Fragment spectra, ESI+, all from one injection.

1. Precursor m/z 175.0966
# s, > 30 %
97.065 [C6H9O+ loss of C2H6O3] 111.081 [C7H11O+ loss of CH2O2 + H2O] 115.076 [C6H11O2+ loss of C2H4O2] 129.055 [C6H9O3+ loss of C2H6O] 139.076 [C8H11O2+ loss of 2 H2O] 157.086 [C8H13O3+ loss of H2O]
# m, 5–30 %
55.018 [C3H3O+ loss of C5H12O3] 55.055 [C4H7+ loss of C4H8O4] 69.034 [C4H5O+ loss of C4H10O3] 69.070 [C5H9+ loss of C3H6O4] 71.050 [C4H7O+ loss of C4H8O3] 83.086 [C6H11+ loss of C2H4O4] 87.044 [C4H7O2+ loss of C4H8O2] 93.070 [C7H9+ loss of CH6O4] 99.044 [C5H7O2+ loss of C3H8O2] 101.060 [C5H9O2+ loss of C3H6O2] 111.044 [C6H7O2+ loss of C2H8O2] 116.079 127.075 [C7H11O2+ loss of CH4O2] 128.107 129.091 [C7H13O2+ loss of CH2O2] 140.079
ID: Ion formula C8H15O4+; adduct and structure open. RT = 0.5 min

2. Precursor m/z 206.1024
# s, > 30 %
125.060 [C7H9O2+ loss of CH7NO3] 171.065 [C8H11O4+ loss of H2O + NH3]
# m, 5–30 %
79.054 [C6H7+ loss of C2H9NO5] 81.070 [C6H9+ loss of C2H7NO5] 83.049 [C5H7O+ loss of C3H9NO4] 87.044 [C4H7O2+ loss of C4H9NO3] 97.065 [C6H9O+ loss of C2H7NO4] 99.044 [C5H7O2+ loss of C3H9NO3] 107.049 [C7H7O+ loss of CH9NO4] 126.063 128.107 129.055 [C6H9O3+ loss of C2H7NO2] 132.066 142.123 143.070 [C7H11O3+ loss of CH5NO2] 147.044 153.055 [C8H9O3+ loss of 2 H2O + NH3] 160.133 172.069 174.112 188.128 189.076 [C8H13O5+ loss of NH3]
ID: Ion formula C8H16NO5+; adduct and structure open. RT = 0.5 min

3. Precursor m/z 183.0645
# s, > 30 %
95.049 [C6H7O+ loss of C3H4O3] 113.964 116.071 123.044 [C7H7O2+ loss of C2H4O2] 131.974 133.029 [C8H5O2+ loss of CH6O2] 136.076 159.013 183.064 [C9H11O4+ (precursor)]
# m, 5–30 %
87.044 [C4H7O2+ loss of C5H4O2] 96.044 98.060 109.065 [C7H9O+ loss of C2H2O3] 123.080 125.060 [C7H9O2+ loss of C2H2O2] 137.060 [C8H9O2+ loss of CH2O2] 151.039 [C8H7O3+ loss of CH4O] 159.969 164.071 165.055 [C9H9O3+ loss of H2O] 165.091 166.050
ID: Ion formula C9H11O4+; adduct and structure open. RT = 0.4 min

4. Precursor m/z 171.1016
# s, > 30 %
81.070 [C6H9+ loss of C3H6O3] 95.049 [C6H7O+ loss of C3H8O2] 111.044 [C6H7O2+ loss of C3H8O] 125.060 [C7H9O2+ loss of C2H6O] 143.107 [C8H15O2+ loss of CO]
# m, 5–30 %
69.034 [C4H5O+ loss of C5H10O2] 71.049 [C4H7O+ loss of C5H8O2] 79.054 [C6H7+ loss of C3H8O3] 81.034 [C5H5O+ loss of C4H10O2] 83.049 [C5H7O+ loss of C4H8O2] 87.044 [C4H7O2+ loss of C5H8O] 89.071 97.065 [C6H9O+ loss of C3H6O2] 107.086 [C8H11+ loss of CH2O2 + H2O] 109.065 [C7H9O+ loss of C2H6O2] 111.080 [C7H11O+ loss of C2H4O2] 124.076 125.096 139.039 148.977 153.055 153.091 [C9H13O2+ loss of H2O]
ID: Ion formula C9H15O3+; adduct and structure open. RT = 0.5 min

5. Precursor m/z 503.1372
# s, > 30 %
341.085 [C13H18NaO9+ loss of C6H10O5] 503.137 [C19H28NaO14+ (precursor)]
# m, 5–30 %
177.016 [C7H6NaO4+] 178.024 [C7H7NaO4+•] 179.032 [C7H8NaO4+] 185.042 [C6H10NaO5+] 340.076 [C13H17NaO9+•] 342.089
# w, ≤ 5 %
309.058 [C12H14NaO8+ loss of C7H14O6]
ID: Ion C19H28NaO14+, likely [M+Na]+ of C19H28O14; structure open. RT = 0.4 min.
Chance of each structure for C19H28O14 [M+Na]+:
- COc1cc(O)cc(OC2OC(CO)C(O)C(O)C2O)c1OC1OC(CO)C(O)C(O)C1O (in silico) (0.11)
- COc1c(OC2OC(CO)C(O)C(O)C2O)ccc(OC2OC(CO)C(O)C(O)C2O)c1O (in silico) (0.04)
- COc1cc(OC2OC(CO)C(O)C(O)C2O)cc(O)c1OC1OC(CO)C(O)C(O)C1O (in silico) (0.04)
- none of these (0.81)

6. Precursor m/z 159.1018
# s, > 30 %
97.065 [C6H9O+ loss of C2H6O2] 113.060 [C6H9O2+ loss of C2H6O] 141.091 [C8H13O2+ loss of H2O]
# m, 5–30 %
55.935 71.049 [C4H7O+ loss of C4H8O2] 81.070 [C6H9+ loss of C2H6O3] 95.049 [C6H7O+ loss of C2H8O2] 95.086 [C7H11+ loss of CH2O2 + H2O] 98.068 99.044 [C5H7O2+ loss of C3H8O] 123.080 125.003 128.951 141.055
# w, ≤ 5 %
113.964 123.044 135.945 142.095 146.961
ID: Ion C8H15O3+, likely [M+H]+ of C8H14O3; structure open. RT = 0.6 min.
Chance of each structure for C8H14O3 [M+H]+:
- 7-keto-n-caprylic acid, CC(=O)CCCCCC(=O)O (0.10)
- 3-(oxan-3-yl)propanoic acid, O=C(O)CCC1CCCOC1 (0.06)
- 2-(2,5-dimethyloxolan-3-yl)acetic acid, CC1CC(CC(=O)O)C(C)O1 (0.04)
- none of these (0.80)

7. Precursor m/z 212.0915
# s, > 30 %
87.044 [C4H7O2+ loss of C6H7NO2] 126.055 [C6H8NO2+ loss of C4H6O2] 149.060 [C9H9O2+ loss of CH5NO2] 212.092 [C10H14NO4+ (precursor)]
# m, 5–30 %
70.065 [C4H8N+ loss of C6H6O4] 105.034 [C7H5O+ loss of C3H9NO3] 127.059 150.064 167.070 [C9H11O3+ loss of CH3NO] 194.081 [C10H12NO3+ loss of H2O]
# w, ≤ 5 %
88.047 95.049 [C6H7O+ loss of C4H7NO3] 106.037
ID: Ion formula C10H14NO4+; adduct and structure open. RT = 0.4 min.
Chance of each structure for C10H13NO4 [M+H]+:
- 4-(3-hydroxy-2-methyl-4-oxo-1-pyridinyl)butanoic acid, Cc1c(O)c(=O)ccn1CCCC(=O)O (0.27)
- none of these (0.73)

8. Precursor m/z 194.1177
# s, > 30 %
108.081 [C7H10N+ loss of C4H6O2] 135.044 [C8H7O2+ loss of C3H9N] 194.118 [C11H16NO2+ (precursor)]
# m, 5–30 %
58.066 [C3H8N+ loss of C8H8O2] 87.044 [C4H7O2+ loss of C7H9N] 135.080
# w, ≤ 5 %
56.965 59.050 [C3H7O+ loss of C8H9NO] 89.060 95.049 [C6H7O+ loss of C5H9NO] 97.065 [C6H9O+ loss of C5H7NO] 99.044 [C5H7O2+ loss of C6H9N] 107.049 [C7H7O+ loss of C4H9NO] 107.086 [C8H11+ loss of C3H5NO2] 109.084 121.065 [C8H9O+ loss of C3H7NO] 136.048 140.079 149.060 [C9H9O2+ loss of C2H7N] 149.096 158.089 173.013
ID: Ion formula C11H16NO2+; adduct and structure open. RT = 0.5 min

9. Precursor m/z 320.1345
# s, > 30 %
109.029 [C6H5O2+] 141.055 [C7H9O3+ loss of C6H13NO5]
# m, 5–30 %
85.029 [C4H5O2+] 97.029 [C5H5O2+] 125.023 [C6H5O3+ loss of C7H17NO5] 127.039 [C6H7O3+ loss of C7H15NO5] 142.058 145.050 [C6H9O4+ loss of C7H13NO4] 157.050 [C7H9O4+ loss of C6H13NO4]
# w, ≤ 5 %
69.034 91.039 110.032
ID: Ion C13H22NO8+, likely [M+NH4]+ of C13H18O8; structure open. RT = 0.5 min.
Chance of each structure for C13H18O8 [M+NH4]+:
- Methoxybenzenediol + O-Hex, COc1cc(O)ccc1OC1OC(CO)C(O)C(O)C1O (0.26)
- COc1cc(O)cc(OC2OC(CO)C(O)C(O)C2O)c1 (0.13)
- Tachioside, COc1cc(OC2OC(CO)C(O)C(O)C2O)ccc1O (0.12)
- COc1ccc(O)c(OC2OC(CO)C(O)C(O)C2O)c1 (0.07)
- COc1c(O)cccc1OC1OC(CO)C(O)C(O)C1O (0.06)
- none of these (0.36)

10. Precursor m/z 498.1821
# s, > 30 %
157.050 [C7H9O4+]
# m, 5–30 %
85.029 [C4H5O2+] 97.029 [C5H5O2+] 125.023 127.039 [C6H7O3+] 145.050 [C6H9O4+] 158.053
# w, ≤ 5 %
223.060 [C11H11O5+]
ID: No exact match. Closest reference: Orcinol gentiobioside, Cc1cc(O)cc(OC2OC(COC3OC(CO)C(O)C(O)C3O)C(O)C(O)C2O)c1 ([M+NH4]+ 466.1919), shifted by +31.9898 (+O2). Formula C19H28O14, [M+NH4]+. Probably two more oxygens; the site is not known. The scaffold is a hypothesis. RT = 0.4 min

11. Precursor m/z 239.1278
# s, > 30 %
59.050 [C3H7O+ loss of C10H12O3] 105.034 [C7H5O+ loss of C6H14O3] 163.076 [C10H11O2+ loss of C3H8O2]
# m, 5–30 %
87.044 [C4H7O2+ loss of C9H12O2] 89.060 [C4H9O2+ loss of C9H10O2] 106.037 133.085 172.097 239.126 [C13H19O4+ (precursor)]
# w, ≤ 5 %
81.070 95.086 145.941 149.060 164.080 195.123
ID: Ion C13H19O4+, likely [M+H]+ of C13H18O4; structure open. RT = 0.1 min.
Chance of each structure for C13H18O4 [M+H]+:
- 2-[2-(2-methoxyethoxy)ethoxy]-1-phenylethanone, COCCOCCOCC(=O)c1ccccc1 (0.14)
- 1-(2-hydroxypropoxy)propan-2-yl benzoate, CC(O)COCC(C)OC(=O)c1ccccc1 (0.09)
- none of these (0.77)

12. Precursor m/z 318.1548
# s, > 30 %
85.029 [C4H5O2+] 121.065 [C8H9O+ loss of C6H15NO6] 145.050 [C6H9O4+ loss of C8H15NO3] 259.115
# m, 5–30 %
61.029 [C2H5O2+] 69.034 [C4H5O+] 91.039 [C3H7O3+] 97.029 [C5H5O2+] 99.044 [C5H7O2+] 109.028 [C6H5O2+] 122.068 127.039 [C6H7O3+ loss of C8H17NO4] 180.087 [C6H14NO5+ loss of C8H10O2] 187.076 [C12H11O2+ loss of C2H13NO5] 205.087 [C12H13O3+ loss of C2H11NO4] 247.096 [C14H15O4+ loss of H9NO3] 318.155 [C14H24NO7+ (precursor)]
# w, ≤ 5 %
81.034 [C5H5O+] 87.044 [C4H7O2+] 163.061 265.107 [C14H17O5+ loss of 2 H2O + NH3]
ID: Ion formula C14H24NO7+; adduct and structure open. Likely class: Organooxygen compounds. RT = 0.6 min

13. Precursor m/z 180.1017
# s, > 30 %
87.044 [C4H7O2+ loss of C6H7N] 94.065 [C6H8N+ loss of C4H6O2] 180.102 [C10H14NO2+ (precursor)]
# m, 5–30 %
85.029 [C4H5O2+ loss of C6H9N] 119.049 [C8H7O+ loss of C2H7NO] 127.040 137.060 [C8H9O2+ loss of C2H5N] 147.044 162.092 [C10H12NO+ loss of H2O]
# w, ≤ 5 %
55.018 [C3H3O+ loss of C7H11NO] 69.034 [C4H5O+ loss of C6H9NO] 91.054 [C7H7+ loss of C3H7NO2] 95.049 [C6H7O+ loss of C4H7NO] 95.069 108.081 [C7H10N+ loss of C3H4O2] 111.044 [C6H7O2+ loss of C4H7N] 135.081 145.050 148.048 153.014 157.018 158.017
ID: Ion formula C10H14NO2+; adduct and structure open. RT = 0.4 min

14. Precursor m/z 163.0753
# s, > 30 %
105.034 [C7H5O+ loss of C3H6O]
# m, 5–30 %
61.029 [C2H5O2+ loss of C8H6] 81.070 [C6H9+ loss of C4H2O2] 85.029 [C4H5O2+ loss of C6H6] 106.037 127.076 139.982 163.075 [C10H11O2+ (precursor)]
# w, ≤ 5 %
56.965 69.034 99.044 109.065
ID: Ion formula C10H11O2+; adduct and structure open. RT = 0.4 min.
Chance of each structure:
- Benzoylacetone, CC(=O)CC(=O)c1ccccc1 as [M+H]+ (0.26)
- 3-hydroxypropyl benzoate, O=C(OCCCO)c1ccccc1 as [M+H-H2O]+ (0.06)
- Allyl benzoate, C=CCOC(=O)c1ccccc1 as [M+H]+ (0.06)
- CC(C)C(=O)c1ccc(O)c(O)c1 as [M+H-H2O]+ (0.04)
- none of these (0.58)

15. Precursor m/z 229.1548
# s, > 30 %
229.155 [C11H21N2O3+ (precursor)]
# m, 5–30 %
70.065 [C4H8N+ loss of C7H13NO3] 142.086 [C7H12NO2+ loss of C4H9NO]
# w, ≤ 5 %
58.066 [C3H8N+ loss of C8H13NO3] 60.081 [C3H10N+ loss of C8H11NO3] 86.060 87.044 98.060 114.055 [C5H8NO2+ loss of C6H13NO] 124.076 [C7H10NO+ loss of C4H11NO2] 143.090 160.097 168.074 170.081 [C8H12NO3+ loss of C3H9N] 194.081 212.128 [C11H18NO3+ loss of NH3]
ID: Ion formula C11H21N2O3+; adduct and structure open. Likely class: Carboxylic acids and derivatives. RT = 0.4 min

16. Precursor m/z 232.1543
# s, > 30 %
85.029 [C4H5O2+ loss of C7H17NO2] 215.089 232.154 [C11H22NO4+ (precursor)]
# m, 5–30 %
60.081 [C3H10N+ loss of C8H12O4] 173.081 [C8H13O4+ loss of C3H9N] 187.075 197.081
# w, ≤ 5 %
81.070 83.049 86.032 87.044 [C4H7O2+ loss of C7H15NO2] 95.049 [C6H7O+ loss of C5H15NO3] 97.065 [C6H9O+ loss of C5H13NO3] 109.065 113.060 [C6H9O2+ loss of C5H13NO2] 127.076 137.060 151.075 159.066 179.071
ID: [M+H]+ of CAR 4:0, C11H21NO4 (rule-based lipid annotation). RT = 0.6 min

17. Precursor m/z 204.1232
# s, > 30 %
85.029 [C4H5O2+ acylcarnitine marker] 204.123 [C9H18NO4+ (precursor)]
# m, 5–30 %
60.081 [C3H10N+ protonated trimethylamine] 97.028 145.050 [C6H9O4+ from *CC(CC(=O)O)OC(C)=O]
# w, ≤ 5 %
86.032 144.102 [C7H14NO2+ loss of C2H4O2]
ID: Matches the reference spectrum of Acetylcarnitine. Formula C9H18NO4, ion [M]+, structure CC(=O)OC(CC(=O)O)C[N+](C)(C)C. Lipid shorthand: CAR 2:0. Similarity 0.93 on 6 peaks. RT = 0.3 min

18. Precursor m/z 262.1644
# s, > 30 %
85.029 [C4H5O2+ loss of C8H19NO3] 97.065 [C6H9O+ loss of C6H15NO4] 99.044 [C5H7O2+ loss of C7H17NO3] 104.107 [C5H14NO+ loss of C7H10O4] 141.091 [C8H13O2+ loss of C4H11NO3] 185.081 [C9H13O4+ loss of C3H11NO] 230.081 262.165 [C12H24NO5+ (precursor)]
# m, 5–30 %
81.070 [C6H9+ loss of C6H15NO5] 83.049 [C5H7O+ loss of C7H17NO4] 86.060 [C4H8NO+ loss of C8H16O4] 87.044 [C4H7O2+ loss of C8H17NO3] 97.028 [C5H5O2+ loss of C7H19NO3] 101.060 [C5H9O2+ loss of C7H15NO3] 120.966 123.081 167.070 [C9H11O3+ loss of C3H13NO2] 181.086 [C10H13O3+ loss of C2H11NO2] 185.117 [C10H17O3+ loss of C2H7NO2] 200.092 [C9H14NO4+ loss of C3H10O] 215.058 216.123 [C10H18NO4+ loss of C2H6O]
ID: [M+H]+ of CAR 5:0;O, C12H23NO5 (rule-based lipid annotation). RT = 0.4 min

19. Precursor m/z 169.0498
# s, > 30 %
109.029 [C6H5O2+ loss of C2H4O2] 141.055 [C7H9O3+ loss of CO] 169.050 [C8H9O4+ (precursor)]
# m, 5–30 %
81.034 [C5H5O+ loss of C3H4O3] 81.070 [C6H9+ loss of C2O4] 84.960 95.086 109.065 111.044 [C6H7O2+ loss of C2H2O2] 116.966 123.044 [C7H7O2+ loss of CH2O2] 123.081 125.059 [C7H9O2+ loss of CO2] 126.031 [C6H6O3+•] 139.982 142.058 146.982 151.075 154.026
# w, ≤ 5 %
67.055 133.065 141.091
ID: Ion C8H9O4+, likely [M+H]+ of C8H8O4; structure open. RT = 0.1 min.
Chance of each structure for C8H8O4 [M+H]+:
- (4-methoxy-6-oxocyclohexa-1,3-dien-1-yl) formate, COC1=CC=C(OC=O)C(=O)C1 (0.06)
- (4-hydroxy-3-methoxyphenyl) formate, COc1cc(OC=O)ccc1O (0.05)
- (2-hydroxy-4-methoxyphenyl) formate, COc1ccc(OC=O)c(O)c1 (0.04)
- none of these (0.85)

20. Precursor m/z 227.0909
# s, > 30 %
167.070 [C9H11O3+ loss of C2H4O2] 177.055 [C10H9O3+ loss of CH6O2]
# m, 5–30 %
87.044 [C4H7O2+ loss of C7H8O3] 113.964 121.065 [C8H9O+ loss of C3H6O4] 137.060 [C8H9O2+ loss of C3H6O3] 149.060 [C9H9O2+ loss of C2H6O3] 168.074 209.081 [C11H13O4+ loss of H2O] 227.089 [C11H15O5+ (precursor)]
# w, ≤ 5 %
70.066 93.070 95.049 107.049 [C7H7O+ loss of C4H8O4] 131.049 [C9H7O+ loss of C2H8O4] 159.045 170.118 175.097 178.059 181.050 [C9H9O4+ loss of C2H6O] 182.081 210.076
ID: Ion C11H15O5+, likely [M+H]+ of C11H14O5; structure open. RT = 0.5 min

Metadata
Organism or sample type: Homo sapiens
Acquired on: Q Exactive
Time: day 3
Material: colostrum
Method: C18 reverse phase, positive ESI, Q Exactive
Extract: ethanol-water (9:1)
